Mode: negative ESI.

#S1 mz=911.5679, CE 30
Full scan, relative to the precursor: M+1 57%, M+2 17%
78.959/19 (O3P-)
96.970/7 (H2O4P-)
152.996/17 (C3H6O5P-)
223.001/7 (C6H8O7P-)
241.012/45 (C6H10O8P-)
259.022/4 (C6H12O9P-)
281.247/6 (C18H33O2-)
283.264/41 (C18H35O2-)
297.038/5
303.233/13 (C20H31O2-)
309.280/26 (C20H37O2-)
329.248/15 (C22H33O2-)
331.263/4 (C22H35O2-)
419.256/7 (C21H40O6P-)
445.274/4
581.309/6 (C27H50O11P-)
607.323/3 (C29H52O11P-)
911.568/100 (C49H84O13P- (precursor))
ID: Fragments are those of a phosphatidylinositol. Mass fits PI 40:5, C49H85O13P, as [M-H]-. Sum composition; the individual chains are not resolved. Retention 782 s.

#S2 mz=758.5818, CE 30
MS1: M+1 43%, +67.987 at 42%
59.014/100 (C2H3O2-)
71.014/49 (C3H3O2-)
85.030/18
89.024/87 (C3H5O3-)
97.031/20
101.024/59 (C4H5O3-)
113.024/25 (C5H5O3-)
119.035/34 (C4H7O4-)
175.925/12
237.224/17
255.234/23 (C16H31O2-)
280.263/30 (C18H34NO-)
536.505/46 (C34H66NO3-)
603.860/14
698.559/98 (C40H76NO8- (loss of C2H4O2))
ID: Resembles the [M+CH3COO]- spectrum of HexCer 35:1;O2 (m/z 772.5944); the precursor differs by -CH2. Likely C40H77NO8, observed as [M+CH3COO]-. Suggests one CH2 fewer (demethylated form or lower homolog). The link is tentative. Retention 791 s.

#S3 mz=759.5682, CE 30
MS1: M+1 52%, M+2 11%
78.959/48 (O3P-)
97.026/5
97.033/7
168.043/44 (C4H11NO4P-)
685.530/100 (C38H74N2O6P- (loss of C3H6O2))
ID: Ion C41H80N2O8P-, likely [M+CH3COO]- of C39H77N2O6P; structure open. Retention 769 s.

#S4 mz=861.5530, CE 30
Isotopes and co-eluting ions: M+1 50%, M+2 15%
78.959/17 (O3P-)
97.032/6
152.996/15 (C3H6O5P-)
223.001/7 (C6H8O7P-)
241.012/37 (C6H10O8P-)
259.022/4 (C6H12O9P-)
279.233/8 (C18H31O2-)
281.249/100 (C18H33O2-)
283.264/9 (C18H35O2-)
417.240/8 (C21H38O6P-)
861.553/57 (C45H82O13P- (precursor))
ID: Level 3: PI 18:1_18:1 | C45H83O13P | [M-H]-. Retention 774 s.

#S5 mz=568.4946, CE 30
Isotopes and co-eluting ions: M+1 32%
59.014/100 (C2H3O2-)
97.027/8
97.032/7
167.791/6
209.191/21 (C14H25O-)
226.219/11 (C14H28NO-)
237.223/18 (C16H29O-)
252.233/45 (C16H30NO-)
263.238/13 (C18H31O-)
280.265/20 (C18H34NO-)
296.260/8 (C18H34NO2-)
407.223/7
508.474/74 (C32H62NO3- (loss of C2H4O2))
559.536/7
ID: The ion is C34H66NO5-. Class: Sphingolipids. Retention 792 s.

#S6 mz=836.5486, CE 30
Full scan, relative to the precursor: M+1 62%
78.959/32 (O3P-)
97.028/5
152.996/49 (C3H6O5P-)
283.264/100 (C18H35O2-)
284.268/5
329.249/16 (C22H33O2-)
419.257/27
437.268/10
465.244/5 (C25H38O6P-)
749.514/30 (C43H74O8P- (loss of C3H5NO2))
836.548/8 (C46H79NO10P- (precursor))
ID: phosphatidylserine; PS 18:0_22:5; C46H80NO10P; [M-H]-. Retention 785 s.

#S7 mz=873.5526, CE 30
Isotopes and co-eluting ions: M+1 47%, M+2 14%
78.959/26 (O3P-)
96.970/8 (H2O4P-)
97.030/31 (C5H5O2-)
97.066/5 (C6H9O-)
133.977/6
152.996/18 (C3H6O5P-)
201.927/8
223.002/12 (C6H8O7P-)
241.012/44 (C6H10O8P-)
269.250/8 (C17H33O2-)
281.249/17 (C18H33O2-)
283.265/44 (C18H35O2-)
291.233/42 (C19H31O2-)
293.249/16 (C19H33O2-)
305.249/10 (C20H33O2-)
419.256/11
581.323/5 (C31H50O8P-)
873.554/100 (C46H82O13P- (precursor))
ID: Fragments are those of a phosphatidylinositol. Mass fits PI 37:3, C46H83O13P, as [M-H]-. Sum composition; the individual chains are not resolved. Retention 774 s.

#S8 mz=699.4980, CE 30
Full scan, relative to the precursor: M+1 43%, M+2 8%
78.959/20 (O3P-)
96.970/5 (H2O4P-)
152.996/39 (C3H6O5P-)
281.249/100 (C18H33O2-)
283.265/4 (C18H35O2-)
417.240/25 (C21H38O6P-)
435.251/8 (C21H40O7P-)
699.499/13 (C39H72O8P- (precursor))
ID: [M-H]- of PA 18:1_18:1, C39H73O8P (rule-based lipid annotation). Retention 787 s.

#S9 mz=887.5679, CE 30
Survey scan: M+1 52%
78.959/28 (O3P-)
96.970/6 (H2O4P-)
97.028/7
152.996/22 (C3H6O5P-)
223.002/11 (C6H8O7P-)
241.012/46 (C6H10O8P-)
259.022/5 (C6H12O9P-)
281.248/11 (C18H33O2-)
283.264/76 (C18H35O2-)
297.038/7 (C9H14O9P-)
305.249/67 (C20H33O2-)
307.264/7 (C20H35O2-)
419.257/11
581.308/8 (C27H50O11P-)
887.569/100 (C47H84O13P- (precursor))
ID: Fragments are those of a phosphatidylinositol. Mass fits PI 18:0_20:3, C47H85O13P, as [M-H]-. Retention 790 s.

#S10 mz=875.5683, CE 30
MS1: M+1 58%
61.988/5
78.959/26 (O3P-)
78.963/5
96.970/8 (H2O4P-)
97.027/7
97.033/13
152.996/19 (C3H6O5P-)
161.058/4
223.001/19 (C6H8O7P-)
241.012/48 (C6H10O8P-)
281.248/29 (C18H33O2-)
283.264/58 (C18H35O2-)
293.249/60 (C19H33O2-)
295.264/17 (C19H35O2-)
297.038/7 (C9H14O9P-)
419.257/8
583.544/4 (C40H71O2-)
875.569/100 (C46H84O13P- (precursor))
ID: Lipid: PI 18:0_19:2 (C46H85O13P, [M-H]-). Retention 791 s.

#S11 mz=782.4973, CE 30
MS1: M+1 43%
78.959/38 (O3P-)
81.050/7
83.959/7
152.996/100
192.989/9 (C3H7NaO6P-)
205.984/13 (C3H6NNaO6P-)
220.873/8
253.218/24 (C16H29O2-)
255.233/72 (C16H31O2-)
262.010/9 (C6H10NNaO7P-)
281.249/22 (C18H33O2-)
283.265/61 (C18H35O2-)
391.227/12
393.372/8
419.256/16
695.472/14
768.442/7
782.501/95 (C40H74NNaO10P- (precursor))
ID: Lipid PS 34:1 (C40H76NO10P, [M+Na-2H]-); chains and positions are not fixed. This ion alone may not settle the call. Retention 766 s.

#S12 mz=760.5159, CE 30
59.014/5 (C2H3O2-)
78.959/64 (O3P-)
96.970/6 (H2O4P-)
152.996/63 (C3H6O5P-)
168.043/33 (C4H11NO4P-)
253.218/16 (C16H29O2-)
255.233/100 (C16H31O2-)
281.249/41 (C18H33O2-)
283.264/42 (C18H35O2-)
391.226/28
409.235/9 (C19H38O7P-)
417.241/5
419.257/10 (C21H40O6P-)
673.483/41 (C37H70O8P- (loss of C3H5NO2))
686.535/58
760.518/8 (C40H75NO10P- (precursor))
ID: Ion C40H75NO10P-, likely [M-H]- of C40H76NO10P; structure open. Class: Glycerophospholipids. Retention 764 s.

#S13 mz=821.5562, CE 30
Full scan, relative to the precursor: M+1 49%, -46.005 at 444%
78.959/25 (O3P-)
83.933/8
97.028/32
188.974/8
200.910/16
241.012/37 (C6H10O8P-)
253.217/17 (C16H29O2-)
255.234/46 (C16H31O2-)
281.248/89 (C18H33O2-)
283.268/11
365.085/9 (C10H22O12P-)
377.246/30
403.263/37
489.930/9
821.552/100 (C43H82O12P- (precursor))
ID: The ion is C43H82O12P-. Retention 779 s.

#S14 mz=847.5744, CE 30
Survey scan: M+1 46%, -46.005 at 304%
59.014/4 (C2H3O2-)
61.988/6
78.959/28 (O3P-)
96.970/6 (H2O4P-)
97.032/6
150.897/5
223.002/6
223.973/5
240.990/7 (C9H6O6P-)
241.012/35 (C6H10O8P-)
281.249/100 (C18H33O2-)
330.025/5
357.215/5 (C15H33O9-)
403.263/66
565.315/7 (C27H50O10P-)
825.642/6
847.573/91 (C45H84O12P- (precursor))
ID: The ion is C45H84O12P-. Class: Glycerophospholipids. Retention 781 s.

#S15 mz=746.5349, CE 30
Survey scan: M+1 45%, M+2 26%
59.014/14 (C2H3O2-)
78.959/64 (O3P-)
97.026/14
97.033/22
146.933/6
238.009/6
238.785/6
281.250/10 (C18H33O2-)
307.378/6
377.246/100
395.256/14 (C19H40O6P-)
405.276/55 (C21H42O5P-)
560.187/7
659.504/47 (C37H72O7P- (loss of C3H5NO2))
717.996/7
ID: Ion C40H77NO9P-, likely [M-H]- of C40H78NO9P; structure open. Retention 789 s.

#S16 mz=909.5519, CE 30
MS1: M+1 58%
78.959/25 (O3P-)
96.970/6 (H2O4P-)
97.032/21
101.066/5
152.996/17 (C3H6O5P-)
206.914/5
206.932/3
223.002/7 (C6H8O7P-)
241.012/42 (C6H10O8P-)
259.023/7
281.250/8 (C18H33O2-)
283.266/54 (C18H35O2-)
297.038/3 (C9H14O9P-)
327.233/14
329.249/4 (C22H33O2-)
419.256/14 (C21H40O6P-)
581.311/9 (C27H50O11P-)
909.553/100 (C49H82O13P- (precursor))
ID: PI 18:0_22:6, C49H83O13P, [M-H]-; phosphatidylinositol by its class-specific fragments. Retention 771 s.

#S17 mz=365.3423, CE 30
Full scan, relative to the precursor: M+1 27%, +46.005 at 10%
59.014/5 (C2H3O2-)
283.264/47 (C18H35O2- (loss of C6H10))
365.342/100 (C24H45O2- (precursor))
ID: The ion is C24H45O2-. Retention 780 s.

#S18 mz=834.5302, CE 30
78.959/26 (O3P-)
152.996/45 (C3H6O5P-)
283.265/100 (C18H35O2-)
327.233/7 (C22H31O2-)
419.257/30
437.268/12
747.498/23 (C43H72O8P- (loss of C3H5NO2))
ID: PS 18:0_22:6, C46H78NO10P, [M-H]-; phosphatidylserine by its class-specific fragments. Retention 774 s.

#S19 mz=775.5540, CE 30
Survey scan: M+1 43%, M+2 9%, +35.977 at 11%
152.996/10 (C3H6O5P-)
281.249/100 (C18H33O2-)
283.264/42 (C18H35O2-)
775.553/27 (C42H80O10P- (precursor))
ID: Level 3: PG 18:0_18:1 | C42H81O10P | [M-H]-. Retention 792 s.

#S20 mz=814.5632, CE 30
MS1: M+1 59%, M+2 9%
59.014/24 (C2H3O2-)
78.959/15 (O3P-)
97.028/22
152.996/15 (C3H6O5P-)
168.044/7 (C4H11NO4P-)
184.995/5
227.203/12 (C14H27O2-)
251.202/14 (C16H27O2-)
253.217/91 (C16H29O2-)
271.975/5
279.233/100 (C18H31O2-)
281.248/13 (C18H33O2-)
283.264/11 (C18H35O2-)
284.267/13
305.249/28 (C20H33O2-)
306.253/5
727.520/5
740.527/46
ID: Fragments are those of a phosphatidylcholine. Mass fits PC 16:1_18:2, C42H78NO8P, as [M+CH3COO]-. Retention 784 s.

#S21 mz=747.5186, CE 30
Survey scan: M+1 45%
78.959/7 (O3P-)
152.996/8 (C3H6O5P-)
255.233/56 (C16H31O2-)
281.249/100 (C18H33O2-)
673.528/7
747.519/33 (C40H76O10P- (precursor))
ID: phosphatidylglycerol (or its isomer BMP); PG 16:0_18:1; C40H77O10P; [M-H]-. Double-bond positions are not determined. Retention 766 s.

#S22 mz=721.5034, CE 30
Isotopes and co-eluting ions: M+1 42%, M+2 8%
97.033/15
152.996/12 (C3H6O5P-)
227.202/63 (C14H27O2-)
255.233/100 (C16H31O2-)
283.265/28 (C18H35O2-)
721.503/41 (C38H74O10P- (precursor))
ID: phosphatidylglycerol (or its isomer BMP); PG 16:0_16:0; C38H75O10P; [M-H]-. Retention 764 s.

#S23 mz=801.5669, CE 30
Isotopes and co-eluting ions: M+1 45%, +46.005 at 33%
97.031/10
152.996/11 (C3H6O5P-)
281.249/98 (C18H33O2-)
283.265/7 (C18H35O2-)
307.265/7 (C20H35O2-)
309.280/100 (C20H37O2-)
801.566/26 (C44H82O10P- (precursor))
ID: Head-group and chain ions give phosphatidylglycerol (or its isomer BMP): PG 18:1_20:1, C44H83O10P, [M-H]-. Retention 786 s.

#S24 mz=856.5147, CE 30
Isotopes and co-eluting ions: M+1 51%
71.917/46
78.959/38 (O3P-)
97.031/18
133.115/7
152.996/100
174.978/10 (C3H5NaO5P-)
205.984/14 (C3H6NNaO6P-)
262.010/13 (C6H10NNaO7P-)
280.022/11
281.249/20 (C18H33O2-)
282.252/15
283.265/92 (C18H35O2-)
419.258/19
546.282/8
710.091/6
769.472/15
774.525/8
856.515/69 (C46H76NNaO10P- (precursor))
ID: Lipid PS 40:6 (C46H78NO10P, [M+Na-2H]-); chains and positions are not fixed. This ion alone may not settle the call. Retention 779 s.

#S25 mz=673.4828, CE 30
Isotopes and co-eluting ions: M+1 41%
78.959/47 (O3P-)
96.970/4 (H2O4P-)
97.028/14 (C5H5O2-)
152.996/64 (C3H6O5P-)
253.218/7 (C16H29O2-)
255.233/100 (C16H31O2-)
281.249/68 (C18H33O2-)
283.265/14 (C18H35O2-)
391.225/26 (C19H36O6P-)
409.237/12 (C19H38O7P-)
417.241/16 (C21H38O6P-)
673.483/20 (C37H70O8P- (precursor))
ID: Lipid: PA 16:0_18:1 (C37H71O8P, [M-H]-). Retention 781 s.

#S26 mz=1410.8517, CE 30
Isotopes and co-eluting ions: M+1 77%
100.041/2 (C4H6NO2-)
101.025/6 (C4H5O3-)
112.041/2 (C5H6NO2-)
113.025/5 (C5H5O3-)
119.035/2 (C4H7O4-)
126.056/3 (C6H8NO2-)
138.056/2 (C7H8NO2-)
142.051/3 (C6H8NO3-)
143.035/2 (C6H7O4-)
150.057/2 (C8H8NO2-)
202.073/2 (C8H12NO5-)
262.094/3 (C10H16NO7-)
290.088/31 (C11H16NO8-)
592.573/4
916.672/2
1068.998/2
1119.755/9
1410.852/100 (C69H124N3O26- (precursor))
ID: The ion is C69H124N3O26-. Class: Sphingolipids. Retention 771 s.

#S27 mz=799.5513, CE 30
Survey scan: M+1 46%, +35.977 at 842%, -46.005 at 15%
97.031/21 (C5H5O2-)
121.030/5 (C7H5O2-)
152.997/8 (C3H6O5P-)
201.988/6
279.234/8 (C18H31O2-)
281.249/93 (C18H33O2-)
305.248/6 (C20H33O2-)
307.264/100 (C20H35O2-)
309.279/5 (C20H37O2-)
799.551/16 (C44H80O10P- (precursor))
ID: Fragments are those of a phosphatidylglycerol (or its isomer BMP). Mass fits PG 18:1_20:2, C44H81O10P, as [M-H]-. Retention 764 s.

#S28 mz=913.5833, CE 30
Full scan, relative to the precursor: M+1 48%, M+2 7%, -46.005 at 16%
78.959/17 (O3P-)
96.970/6 (H2O4P-)
97.027/6
152.996/17 (C3H6O5P-)
223.001/8 (C6H8O7P-)
241.012/42 (C6H10O8P-)
259.022/5 (C6H12O9P-)
283.265/50 (C18H35O2-)
283.295/3
297.039/4
305.249/12 (C20H33O2-)
307.264/5 (C20H35O2-)
309.280/13 (C20H37O2-)
331.264/32 (C22H35O2-)
333.279/3 (C22H37O2-)
419.258/8
581.310/5 (C27H50O11P-)
913.584/100 (C49H86O13P- (precursor))
ID: PI 40:4, C49H87O13P, [M-H]-; phosphatidylinositol by its class-specific fragments. Retention 793 s.

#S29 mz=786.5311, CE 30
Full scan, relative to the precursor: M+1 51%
78.959/36 (O3P-)
96.970/5 (H2O4P-)
97.028/6
152.996/58 (C3H6O5P-)
255.234/5 (C16H31O2-)
279.233/20 (C18H31O2-)
281.249/100 (C18H33O2-)
283.264/64 (C18H35O2-)
309.280/4 (C20H37O2-)
417.242/20
419.257/13
435.252/5 (C21H40O7P-)
699.498/39 (C39H72O8P- (loss of C3H5NO2))
786.534/8 (C42H77NO10P- (precursor))
ID: Level 3: PS 18:1_18:1 | C42H78NO10P | [M-H]-. Retention 777 s.

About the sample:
Species: Mus musculus
Instrument: Thermo Q Exactive Plus Orbitrap
Study design: Mouse N2A cells lacking Piezo1 were transfected with an empty tdTomato vector (mock), TMEM120A or TMEM120B. Lipid profiles were compared to test whether TMEM120A changes cellular lipid content, which could explain its inhibition of PIEZO2 channels.
Sample: time: 48 hours after transfection; method: negative ionization, reversed phase lipidomics; strain: N2A Piezo1 knockout cell line; material: Neuro2A cells; chromatography: Reversed phase; Agilent InfinityLab Poroshell 120 EC-C18 (100 x 3mm,2.7um)
Data set: Analysis of lipid profiles of N2A-Pz1-KO cells expressing tdTOMATO-vector (mock), TMEM120A, or TMEM120B
